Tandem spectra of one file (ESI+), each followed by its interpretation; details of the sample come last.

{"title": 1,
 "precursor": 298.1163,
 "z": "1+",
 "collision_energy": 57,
 "peakList": [[69.0703, 4.2, "C5H9+"], [70.0656, 4.4, "C4H8N+"], [72.0813, 9.0, "C4H10N+"], [86.0967, 10.0, "C5H12N+"], [136.0620, 27.3], [215.0244, 1.9], [216.0524, 2.1], [288.0421, 2.1], [298.1167, 100.0, "C14H17N3NaO3+ precursor"]]}
Annotation: The ion is C14H17N3NaO3+. Class: Carboxylic acids and derivatives. This ion alone may not settle the call. Elutes at 1.3 min.

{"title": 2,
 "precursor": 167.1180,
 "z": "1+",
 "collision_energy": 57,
 "peakList": [[56.0500, 2.2], [59.0497, 35.6, "C3H7O+ (C6H8N2 lost)"], [68.0499, 2.1], [82.0654, 3.5, "C5H8N+ (C4H7NO lost)"], [104.0579, 6.4], [107.0605, 4.4, "C6H7N2+ (C3H8O lost)"], [108.0686, 2.9], [109.0763, 66.2, "C6H9N2+ (C3H6O lost)"], [120.0812, 5.1, "C8H10N+ (CH5NO lost)"], [121.0845, 26.2], [123.0919, 15.4, "C7H11N2+ (C2H4O lost)"], [124.0868, 2.0], [125.0915, 4.2], [139.0324, 4.2], [139.0502, 4.2], [167.1179, 100.0, "C9H15N2O+ precursor"]]}
Annotation: The ion is C9H15N2O+. Elutes at 1.3 min.

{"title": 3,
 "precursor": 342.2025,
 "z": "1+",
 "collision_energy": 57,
 "peakList": [[55.0548, 14.6, "C4H7+"], [56.0500, 7.3, "C3H6N+"], [69.0703, 7.7, "C5H9+"], [70.0655, 3.7], [72.0813, 93.2, "C4H10N+"], [84.0448, 65.0, "C4H6NO+"], [85.0399, 7.0, "C3H5N2O+"], [86.0968, 100.0, "C5H12N+"], [112.0758, 4.3, "C6H10NO+"], [118.0865, 55.9, "C5H12NO2+"], [129.0662, 8.6, "C5H9N2O2+"], [132.1020, 51.8, "C6H14NO2+"], [138.0913, 3.8], [141.1022, 8.3, "C7H13N2O+"], [183.1130, 24.9, "C9H15N2O2+ (C7H13NO3 lost)"], [197.1285, 27.0, "C10H17N2O2+ (C6H11NO3 lost)"], [211.1078, 14.7, "C10H15N2O3+ (C6H13NO2 lost)"], [225.1232, 7.4, "C11H17N2O3+ (C5H11NO2 lost)"]]}
Annotation: The ion is C16H28N3O5+. Class: Polypeptides. Elutes at 1.2 min.
Chance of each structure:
- Glu-Ile-Val, CCC(C)C(NC(=O)C(N)CCC(=O)O)C(=O)NC(C(=O)O)C(C)C as [M+H-H2O]+ (0.11)
- CCC(C)C(NC(=O)C1CCC(=O)N1)C(=O)NC(C(=O)O)C(C)C as [M+H]+ (in silico) (0.09)
- none of these (0.80)

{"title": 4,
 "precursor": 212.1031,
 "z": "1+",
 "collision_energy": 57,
 "peakList": [[70.0657, 63.0, "C4H8N+ (C5H6N2O3 lost)"], [125.0711, 100.0, "C6H9N2O+ (C3H5NO2 lost)"], [153.0659, 24.8, "C7H9N2O2+ (C2H5NO lost)"], [195.0766, 84.5, "C9H11N2O3+ (NH3 lost)"], [212.1031, 21.5, "C9H14N3O3+ precursor"]]}
Annotation: The ion is C9H14N3O3+. Class: Carboxylic acids and derivatives. Possibly formed in the source. Elutes at 1.4 min.

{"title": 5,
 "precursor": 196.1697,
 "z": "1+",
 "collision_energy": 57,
 "peakList": [[55.0184, 1.1, "C3H3O+ (C9H19N lost)"], [55.0549, 5.6, "C4H7+ (C8H15NO lost)"], [56.0501, 1.0, "C3H6N+ (C9H16O lost)"], [67.0548, 5.4, "C5H7+ (C7H15NO lost)"], [69.0704, 2.4, "C5H9+ (C7H13NO lost)"], [70.0657, 2.6, "C4H8N+ (C8H14O lost)"], [79.0547, 3.0, "C6H7+ (C6H15NO lost)"], [81.0703, 5.7, "C6H9+ (C6H13NO lost)"], [83.0861, 1.4, "C6H11+ (C6H11NO lost)"], [84.0449, 4.0, "C4H6NO+ (C8H16 lost)"], [84.0812, 1.4, "C5H10N+ (C7H12O lost)"], [91.0545, 1.4, "C7H7+ (C5H15NO lost)"], [93.0701, 1.3, "C7H9+ (C5H13NO lost)"], [95.0859, 4.6, "C7H11+ (C5H11NO lost)"], [97.0651, 0.9, "C6H9O+ (C6H13N lost)"], [125.0714, 1.3], [126.0748, 1.5], [196.1697, 100.0, "C12H22NO+ precursor"]]}
Annotation: Ion C12H22NO+, likely [M+H]+ of C12H21NO; structure open. Elutes at 1.4 min.
Chance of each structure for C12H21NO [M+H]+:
- 5-[(E)-oct-1-enyl]pyrrolidin-2-one, CCCCCCC=CC1CCC(=O)N1 (0.16)
- none of these (0.84)

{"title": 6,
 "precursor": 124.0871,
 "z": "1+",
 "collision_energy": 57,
 "peakList": [[66.0343, 1.1, "C4H4N+ (C2H6N2 lost)"], [80.0500, 3.0, "C5H6N+ (CH4N2 lost)"], [83.0608, 15.0, "C4H7N2+ (C2H3N lost)"], [95.0604, 1.8, "C5H7N2+ (CH3N lost)"], [96.0449, 3.3], [96.0642, 2.2], [107.0607, 2.4, "C6H7N2+ (NH3 lost)"], [124.0870, 100.0, "C6H10N3+ precursor"]]}
Annotation: The ion is C6H10N3+. Elutes at 1.3 min.

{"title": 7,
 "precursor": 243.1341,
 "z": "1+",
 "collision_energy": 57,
 "peakList": [[56.0499, 7.2, "C3H6N+ (C8H13NO4 lost)"], [70.0655, 4.8, "C4H8N+ (C7H11NO4 lost)"], [84.0448, 28.4, "C4H6NO+ (C7H13NO3 lost)"], [86.0969, 24.5, "C5H12N+ (C6H7NO4 lost)"], [121.0762, 10.0, "C7H9N2+ (C4H10O4 lost)"], [132.1021, 12.7, "C6H14NO2+ (C5H5NO2 lost)"], [133.0765, 3.9, "C8H9N2+ (C3H10O4 lost)"], [135.0916, 11.1, "C8H11N2+ (C3H8O4 lost)"], [147.0917, 10.3, "C9H11N2+ (C2H8O4 lost)"], [161.1074, 8.1, "C10H13N2+ (CH6O4 lost)"], [165.1017, 9.2], [177.1023, 4.1, "C10H13N2O+ (CH6O3 lost)"], [189.1022, 10.2, "C11H13N2O+ (3 H2O lost)"], [197.1285, 25.3, "C10H17N2O2+ (CH2O2 lost)"], [207.1131, 13.3, "C11H15N2O2+ (2 H2O lost)"], [215.1389, 4.8, "C10H19N2O3+ (CO lost)"], [225.1234, 15.4, "C11H17N2O3+ (H2O lost)"], [243.1340, 100.0, "C11H19N2O4+ precursor"]]}
Annotation: Ion C11H19N2O4+, likely [M+H]+ of C11H18N2O4; structure open. Class: Diazines. Elutes at 1.4 min.

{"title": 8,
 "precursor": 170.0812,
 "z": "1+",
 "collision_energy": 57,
 "peakList": [[61.0290, 3.5], [67.0423, 1.8], [79.0547, 3.2, "C6H7+ (C2H5NO3 lost)"], [80.0500, 15.6, "C5H6N+ (C3H6O3 lost)"], [81.0578, 4.2], [82.0657, 2.2, "C5H8N+ (C3H4O3 lost)"], [95.0495, 2.4, "C6H7O+ (C2H5NO2 lost)"], [96.0448, 2.3, "C5H6NO+ (C3H6O2 lost)"], [106.0654, 4.0, "C7H8N+ (CH2O2 + H2O lost)"], [108.0448, 11.6], [109.0526, 17.0, "C6H7NO+•"], [110.0604, 16.1, "C6H8NO+ (C2H4O2 lost)"], [122.0601, 3.9], [134.0602, 33.8, "C8H8NO+ (2 H2O lost)"], [152.0707, 58.1, "C8H10NO2+ (H2O lost)"], [170.0812, 100.0, "C8H12NO3+ precursor"]]}
Annotation: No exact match. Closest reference: Ginkgotoxin, COCc1c(CO)cnc(C)c1O ([M+H]+ 184.0968), shifted by -14.0157 (-CH2). Ion C8H12NO3+, neutral C8H11NO3. Reads as one CH2 fewer (demethylated form or lower homolog). The link is tentative. Elutes at 1.4 min.

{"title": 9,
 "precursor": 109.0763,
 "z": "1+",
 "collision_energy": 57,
 "peakList": [[54.0344, 2.2, "C3H4N+ (C3H5N lost)"], [68.0499, 1.8], [81.0452, 54.7, "C4H5N2+ (C2H4 lost)"], [82.0655, 3.3, "C5H8N+ (HCN lost)"], [109.0763, 100.0, "C6H9N2+ precursor"]]}
Annotation: The ion is C6H9N2+. Elutes at 1.4 min.

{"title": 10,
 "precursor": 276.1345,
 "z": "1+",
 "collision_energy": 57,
 "peakList": [[56.0501, 4.9, "C3H6N+"], [84.0448, 42.0, "C4H6NO+ (C10H12N2O2 lost)"], [91.0548, 10.3, "C7H7+ (C7H11N3O3 lost)"], [103.0546, 23.3, "C8H7+ (C6H11N3O3 lost)"], [120.0810, 100.0, "C8H10N+ (C6H8N2O3 lost)"], [186.0914, 7.0, "C12H12NO+ (C2H6N2O2 lost)"], [231.1128, 29.5, "C13H15N2O2+ (CH3NO lost)"], [259.1079, 78.7, "C14H15N2O3+ (NH3 lost)"], [276.1338, 4.0, "C14H18N3O3+ precursor"]]}
Annotation: The ion is C14H18N3O3+. Class: Carboxylic acids and derivatives. Elutes at 1.3 min.
Chance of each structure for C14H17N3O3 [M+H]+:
- Cyclo(S-Phe-S-Gln), NC(=O)CCC1NC(=O)C(Cc2ccccc2)NC1=O (0.30)
- none of these (0.70)

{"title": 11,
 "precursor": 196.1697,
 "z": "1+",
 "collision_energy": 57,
 "peakList": [[55.0184, 1.0, "C3H3O+ (C9H19N lost)"], [55.0548, 4.8, "C4H7+ (C8H15NO lost)"], [56.0501, 0.7, "C3H6N+ (C9H16O lost)"], [67.0547, 6.2, "C5H7+ (C7H15NO lost)"], [69.0704, 2.1, "C5H9+ (C7H13NO lost)"], [70.0655, 1.4, "C4H8N+ (C8H14O lost)"], [79.0547, 2.7, "C6H7+ (C6H15NO lost)"], [81.0703, 4.9, "C6H9+ (C6H13NO lost)"], [83.0860, 1.1, "C6H11+ (C6H11NO lost)"], [84.0449, 3.7, "C4H6NO+ (C8H16 lost)"], [84.0812, 1.1, "C5H10N+ (C7H12O lost)"], [91.0546, 1.3, "C7H7+ (C5H15NO lost)"], [93.0704, 1.3, "C7H9+ (C5H13NO lost)"], [95.0859, 3.6, "C7H11+ (C5H11NO lost)"], [98.0965, 0.7, "C6H12N+ (C6H10O lost)"], [119.0856, 0.9, "C9H11+ (C3H11NO lost)"], [178.1589, 0.7, "C12H20N+ (H2O lost)"], [196.1697, 100.0, "C12H22NO+ precursor"]]}
Annotation: Ion C12H22NO+, likely [M+H]+ of C12H21NO; structure open. Elutes at 1.3 min.
Chance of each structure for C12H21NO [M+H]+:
- 5-[(E)-oct-1-enyl]pyrrolidin-2-one, CCCCCCC=CC1CCC(=O)N1 (0.16)
- none of these (0.84)

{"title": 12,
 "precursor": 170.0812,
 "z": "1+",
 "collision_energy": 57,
 "peakList": [[79.0547, 6.7, "C6H7+ (C2H5NO3 lost)"], [80.0499, 8.1, "C5H6N+ (C3H6O3 lost)"], [81.0579, 5.0], [94.0654, 3.1], [95.0495, 4.9, "C6H7O+ (C2H5NO2 lost)"], [106.0653, 5.2, "C7H8N+ (CH2O2 + H2O lost)"], [108.0449, 5.7, "C6H6NO+ (C2H6O2 lost)"], [109.0526, 7.0], [110.0603, 6.7, "C6H8NO+ (C2H4O2 lost)"], [123.0683, 3.7], [124.0759, 6.0, "C7H10NO+ (CH2O2 lost)"], [134.0602, 54.5, "C8H8NO+ (2 H2O lost)"], [152.0707, 100.0, "C8H10NO2+ (H2O lost)"], [170.0812, 64.1, "C8H12NO3+ precursor"]]}
Annotation: Ion C8H12NO3+, likely [M+H]+ of C8H11NO3; structure open. Class: Pyridines and derivatives. Elutes at 1.3 min.
Chance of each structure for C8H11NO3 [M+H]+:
- pyridoxine, Cc1ncc(CO)c(CO)c1O (0.37)
- none of these (0.63)

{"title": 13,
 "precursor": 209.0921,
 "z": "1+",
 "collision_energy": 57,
 "peakList": [[70.0657, 13.4, "C4H8N+ (C6H5NO3 lost)"], [84.0449, 5.3, "C4H6NO+ (C6H7NO2 lost)"], [91.0545, 4.3, "C7H7+ (C3H6N2O3 lost)"], [93.0707, 3.2], [95.0496, 4.8, "C6H7O+ (C4H6N2O2 lost)"], [103.0546, 27.1, "C8H7+ (C2H6N2O3 lost)"], [120.0810, 100.0, "C8H10N+ (C2H3NO3 lost)"], [163.0868, 4.6, "C9H11N2O+ (CH2O2 lost)"], [166.0863, 26.4, "C9H12NO2+ (HNCO lost)"], [181.0970, 4.9, "C9H13N2O2+ (CO lost)"], [209.0913, 6.1, "C10H13N2O3+ precursor"]]}
Annotation: The ion is C10H13N2O3+. Class: Carboxylic acids and derivatives. Elutes at 1.3 min.

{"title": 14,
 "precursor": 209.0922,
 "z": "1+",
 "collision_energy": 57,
 "peakList": [[56.0501, 3.6], [70.0657, 100.0, "C4H8N+ (C6H5NO3 lost)"], [84.0449, 36.5, "C4H6NO+ (C6H7NO2 lost)"], [103.0550, 3.0], [120.0811, 8.8, "C8H10N+ (C2H3NO3 lost)"], [125.0712, 5.1, "C6H9N2O+ (C4H4O2 lost)"], [181.0972, 26.7, "C9H13N2O2+ (CO lost)"], [199.0869, 3.1], [209.0920, 14.4, "C10H13N2O3+ precursor"]]}
Annotation: The ion is C10H13N2O3+. Class: Carboxylic acids and derivatives. Elutes at 1.4 min.

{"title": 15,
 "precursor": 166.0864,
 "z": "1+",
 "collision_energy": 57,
 "peakList": [[79.0547, 3.3], [83.0608, 6.4], [91.0546, 4.0], [95.0496, 4.1, "C6H7O+ (C3H5NO lost)"], [103.0545, 23.8, "C8H7+ (CH5NO2 lost)"], [120.0810, 100.0, "C8H10N+ phenylalanine immonium"], [124.0871, 65.9], [166.0858, 3.3, "C9H12NO2+ precursor"]]}
Annotation: [M+H]+ of C9H11NO2: Phenylalanine, NC(Cc1ccccc1)C(=O)O. Class: Carboxylic acids and derivatives. Elutes at 1.4 min.
Chance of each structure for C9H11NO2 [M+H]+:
- Phenylalanine, NC(Cc1ccccc1)C(=O)O (0.93)
- none of these (0.07)

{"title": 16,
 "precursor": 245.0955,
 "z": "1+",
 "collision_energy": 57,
 "peakList": [[70.0656, 27.2, "C4H8N+ (C6H9NO3S lost)"], [84.0448, 3.5], [86.0604, 3.9], [100.0760, 11.3, "C5H10NO+ (C5H7NO2S lost)"], [125.0711, 17.6, "C6H9N2O+ (C4H8O2S lost)"], [128.1071, 3.6], [181.0972, 100.0, "C9H13N2O2+ (CH4OS lost)"], [245.0955, 11.6, "C10H17N2O3S+ precursor"]]}
Annotation: The ion is C10H17N2O3S+. Elutes at 1.3 min.

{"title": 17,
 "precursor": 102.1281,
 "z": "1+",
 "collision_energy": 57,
 "peakList": [[56.0500, 12.6], [58.0657, 8.9, "C3H8N+ (C3H8 lost)"], [60.0814, 49.2, "C3H10N+ (C3H6 lost)"], [72.0813, 3.2, "C4H10N+ (C2H6 lost)"], [74.0607, 2.0], [74.0971, 8.2, "C4H12N+ (C2H4 lost)"], [102.1281, 100.0, "C6H16N+ precursor"]]}
Annotation: The ion is C6H16N+. Class: Organonitrogen compounds. Elutes at 1.3 min.

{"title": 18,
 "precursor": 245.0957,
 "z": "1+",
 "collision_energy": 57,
 "peakList": [[58.0658, 5.7, "C3H8N+ (C7H9NO3S lost)"], [70.0656, 44.0, "C4H8N+ (C6H9NO3S lost)"], [84.0449, 7.3, "C4H6NO+ (C6H11NO2S lost)"], [86.0605, 7.2, "C4H8NO+ (C6H9NO2S lost)"], [86.0969, 5.6, "C5H12N+ (C5H5NO3S lost)"], [125.0712, 45.2, "C6H9N2O+ (C4H8O2S lost)"], [128.1073, 9.8, "C7H14NO+ (C3H3NO2S lost)"], [142.1225, 3.2], [153.0655, 4.4, "C7H9N2O2+ (C3H8OS lost)"], [153.1021, 9.2, "C8H13N2O+ (C2H4O2S lost)"], [181.0972, 100.0, "C9H13N2O2+ (CH4OS lost)"], [227.0847, 6.3, "C10H15N2O2S+ (H2O lost)"], [245.0958, 39.6, "C10H17N2O3S+ precursor"]]}
Annotation: Ion C10H17N2O3S+, likely [M+H]+ of C10H16N2O3S; structure open. Elutes at 1.4 min.
Chance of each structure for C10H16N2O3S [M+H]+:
- Cyclo(L-Pro-OMet), C[S+]([O-])CCC1NC(=O)C2CCCN2C1=O (0.49)
- none of these (0.51)

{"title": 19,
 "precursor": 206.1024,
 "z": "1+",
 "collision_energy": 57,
 "peakList": [[56.0501, 20.5, "C3H6N+ (C5H10O5 lost)"], [57.0580, 4.0], [72.0813, 6.4], [74.0606, 3.2, "C3H8NO+ (C5H8O4 lost)"], [82.0656, 23.1, "C5H8N+ (C3H8O5 lost)"], [100.0761, 100.0, "C5H10NO+ (C3H6O4 lost)"], [102.0553, 20.7, "C4H8NO2+ (C4H8O3 lost)"], [114.0918, 4.1], [128.0711, 4.1, "C6H10NO2+ (C2H6O3 lost)"], [142.0863, 7.1, "C7H12NO2+ (CH2O2 + H2O lost)"], [146.0813, 36.6, "C6H12NO3+ (C2H4O2 lost)"], [160.0969, 46.3, "C7H14NO3+ (CH2O2 lost)"], [188.0918, 9.4, "C8H14NO4+ (H2O lost)"], [206.1020, 19.1, "C8H16NO5+ precursor"]]}
Annotation: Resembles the [M+H]+ spectrum of a known compound (CC(=O)OC(C)C(NC(C)C(O)O)C(=O)O, m/z 236.1129); the precursor differs by -CH2O. Likely C8H15NO5, observed as [M+H]+. Treat the relationship as a lead only. Elutes at 1.3 min.

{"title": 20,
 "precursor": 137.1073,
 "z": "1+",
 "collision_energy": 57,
 "peakList": [[55.0549, 0.8, "C4H7+ (C4H6N2 lost)"], [56.0501, 0.7, "C3H6N+ (C5H7N lost)"], [68.0498, 1.1, "C4H6N+ (C4H7N lost)"], [69.0705, 0.9, "C5H9+ (C3H4N2 lost)"], [80.0499, 0.6, "C5H6N+ (C3H7N lost)"], [81.0451, 1.4, "C4H5N2+ (C4H8 lost)"], [83.0609, 0.6, "C4H7N2+ (C4H6 lost)"], [95.0607, 13.7, "C5H7N2+ (C3H6 lost)"], [96.0685, 8.8], [109.0761, 1.5, "C6H9N2+ (C2H4 lost)"], [121.0761, 0.7, "C7H9N2+ (CH4 lost)"], [122.0841, 2.2, "C7H10N2+•"], [137.1074, 100.0, "C8H13N2+ precursor"]]}
Annotation: The ion is C8H13N2+. Elutes at 1.3 min.
Chance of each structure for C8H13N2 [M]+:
- 1-methyl-5,6,7,8-tetrahydroimidazo[1,2-a]pyridin-1-ium, C[n+]1ccn2c1CCCC2 (0.23)
- none of these (0.77)

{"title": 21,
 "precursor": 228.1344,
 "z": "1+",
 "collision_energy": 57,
 "peakList": [[55.0548, 16.7, "C4H7+ (C6H11N3O3 lost)"], [56.0501, 5.6, "C3H6N+ (C7H12N2O3 lost)"], [70.0658, 5.0, "C4H8N+ (C6H10N2O3 lost)"], [71.0689, 3.2], [72.0813, 73.9, "C4H10N+ (C6H8N2O3 lost)"], [84.0448, 56.8, "C4H6NO+ (C6H12N2O2 lost)"], [85.0402, 3.5], [138.0913, 7.4, "C8H12NO+ (C2H6N2O2 lost)"], [155.1181, 4.7, "C8H15N2O+ (C2H3NO2 lost)"], [183.1129, 62.6, "C9H15N2O2+ (CH3NO lost)"], [200.0903, 4.0], [210.0957, 3.5], [211.1078, 100.0, "C10H15N2O3+ (NH3 lost)"], [228.1349, 8.3, "C10H18N3O3+ precursor"]]}
Annotation: Ion C10H18N3O3+, likely [M+H]+ of C10H17N3O3; structure open. Class: Carboxylic acids and derivatives. Elutes at 1.3 min.
Chance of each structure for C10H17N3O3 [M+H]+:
- CC(C)C1NC(=O)C(CCC(N)=O)NC1=O (in silico) (0.19)
- none of these (0.81)

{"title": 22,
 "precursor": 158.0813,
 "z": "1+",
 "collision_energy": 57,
 "peakList": [[53.0391, 4.7, "C4H5+ (C3H7NO3 lost)"], [56.0501, 11.9, "C3H6N+ (C4H6O3 lost)"], [70.0656, 4.5, "C4H8N+ (C3H4O3 lost)"], [84.0448, 64.8, "C4H6NO+ (C3H6O2 lost)"], [95.0495, 15.4, "C6H7O+ (CH5NO2 lost)"], [98.0967, 2.3], [105.0450, 6.4], [112.0760, 76.2, "C6H10NO+ (CH2O2 lost)"], [112.1119, 2.8], [130.0504, 3.1, "C5H8NO3+ (C2H4 lost)"], [130.0865, 4.6, "C6H12NO2+ (CO lost)"], [141.0003, 5.1], [158.0813, 100.0, "C7H12NO3+ precursor"]]}
Annotation: The ion is C7H12NO3+. Elutes at 1.4 min.

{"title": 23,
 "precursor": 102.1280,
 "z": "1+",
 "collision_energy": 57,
 "peakList": [[56.0501, 9.1], [58.0657, 8.0, "C3H8N+ (C3H8 lost)"], [60.0813, 43.3, "C3H10N+ (C3H6 lost)"], [72.0810, 1.5], [74.0605, 2.1], [74.0970, 9.5, "C4H12N+ (C2H4 lost)"], [102.1280, 100.0, "C6H16N+ precursor"]]}
Annotation: The ion is C6H16N+. Elutes at 1.4 min.

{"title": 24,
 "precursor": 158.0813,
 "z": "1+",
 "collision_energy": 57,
 "peakList": [[50.0157, 2.9], [51.0236, 8.6, "C4H3+ (C3H9NO3 lost)"], [53.0392, 17.9, "C4H5+ (C3H7NO3 lost)"], [56.0501, 12.1, "C3H6N+ (C4H6O3 lost)"], [70.0655, 3.6, "C4H8N+ (C3H4O3 lost)"], [77.0391, 9.3, "C6H5+ (CH7NO3 lost)"], [81.0339, 2.6], [84.0449, 61.9, "C4H6NO+ (C3H6O2 lost)"], [86.0967, 3.2, "C5H12N+ (C2O3 lost)"], [95.0495, 66.8, "C6H7O+ (CH5NO2 lost)"], [98.0967, 9.5], [102.0916, 3.3, "C5H12NO+ (C2O2 lost)"], [105.0450, 25.2], [112.0760, 72.1, "C6H10NO+ (CH2O2 lost)"], [112.1122, 7.2], [130.0864, 3.5, "C6H12NO2+ (CO lost)"], [141.0007, 20.1], [158.0814, 100.0, "C7H12NO3+ precursor"]]}
Annotation: The ion is C7H12NO3+. Elutes at 1.3 min.

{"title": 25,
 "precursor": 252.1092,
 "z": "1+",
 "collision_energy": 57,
 "peakList": [[117.0550, 4.9], [119.0355, 7.2, "C5H3N4+ (C5H11NO3 lost)"], [136.0619, 100.0, "C5H6N5+ (C5H8O3 lost)"], [137.0461, 3.8, "C5H5N4O+ (C5H9NO2 lost)"], [252.1083, 10.2, "C10H14N5O3+ precursor"]]}
Annotation: C10H13N5O3, seen as [M+H]+. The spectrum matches Deoxyadenosine, Nc1ncnc2c1ncn2C1CC(O)C(CO)O1 (MSI level 2). The isomer 5'-deoxyadenosine (CC1OC(n2cnc3c(N)ncnc32)C(O)C1O) fits about as well. Compound class: Nucleosides, nucleotides, and analogues / Purine nucleosides. Elutes at 1.3 min.

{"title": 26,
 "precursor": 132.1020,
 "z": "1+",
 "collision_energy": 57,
 "peakList": [[69.0704, 6.0, "C5H9+ (CH5NO2 lost)"], [86.0968, 100.0, "C5H12N+ (CH2O2 lost)"]]}
Annotation: The ion is C6H14NO2+. Class: Carboxylic acids and derivatives. Elutes at 1.2 min.

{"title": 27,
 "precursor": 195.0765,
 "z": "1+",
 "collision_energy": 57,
 "peakList": [[70.0657, 51.6, "C4H8N+ (C5H3NO3 lost)"], [125.0711, 100.0, "C6H9N2O+ (C3H2O2 lost)"], [153.0659, 17.8, "C7H9N2O2+ (C2H2O lost)"], [195.0765, 19.5, "C9H11N2O3+ precursor"]]}
Annotation: The ion is C9H11N2O3+. Elutes at 1.4 min.

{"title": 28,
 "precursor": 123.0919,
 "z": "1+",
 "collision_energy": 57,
 "peakList": [[54.0343, 1.0, "C3H4N+ (C4H7N lost)"], [55.0548, 2.7, "C4H7+ (C3H4N2 lost)"], [67.0421, 1.1], [68.0501, 1.3, "C4H6N+ (C3H5N lost)"], [80.0500, 2.3, "C5H6N+ (C2H5N lost)"], [81.0451, 1.4, "C4H5N2+ (C3H6 lost)"], [81.0577, 0.7], [82.0656, 2.0, "C5H8N+ (C2H3N lost)"], [95.0608, 15.8, "C5H7N2+ (C2H4 lost)"], [96.0446, 0.6], [96.0814, 0.8, "C6H10N+ (HCN lost)"], [107.0606, 1.2, "C6H7N2+ (CH4 lost)"], [108.0686, 7.7, "C6H8N2+•"], [123.0919, 100.0, "C7H11N2+ precursor"]]}
Annotation: The ion is C7H11N2+. Class: Diazines. Elutes at 1.3 min.

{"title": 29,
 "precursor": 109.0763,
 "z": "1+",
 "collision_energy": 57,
 "peakList": [[55.0549, 1.1, "C4H7+ (C2H2N2 lost)"], [56.0501, 0.7, "C3H6N+ (C3H3N lost)"], [65.0749, 0.8], [66.0343, 0.9, "C4H4N+ (C2H5N lost)"], [68.0500, 3.8, "C4H6N+ (C2H3N lost)"], [81.0702, 0.9], [82.0657, 7.4, "C5H8N+ (HCN lost)"], [109.0764, 100.0, "C6H9N2+ precursor"]]}
Annotation: The ion is C6H9N2+. Elutes at 1.3 min.

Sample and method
MS platform: Thermo Q Exactive HF hybrid Orbitrap
Run type: medium control
Treatment: Milnacipranhydrochloride
Medium: Brain Heart Infusion
Dose: 20 µM
Material: bacterial growth medium
This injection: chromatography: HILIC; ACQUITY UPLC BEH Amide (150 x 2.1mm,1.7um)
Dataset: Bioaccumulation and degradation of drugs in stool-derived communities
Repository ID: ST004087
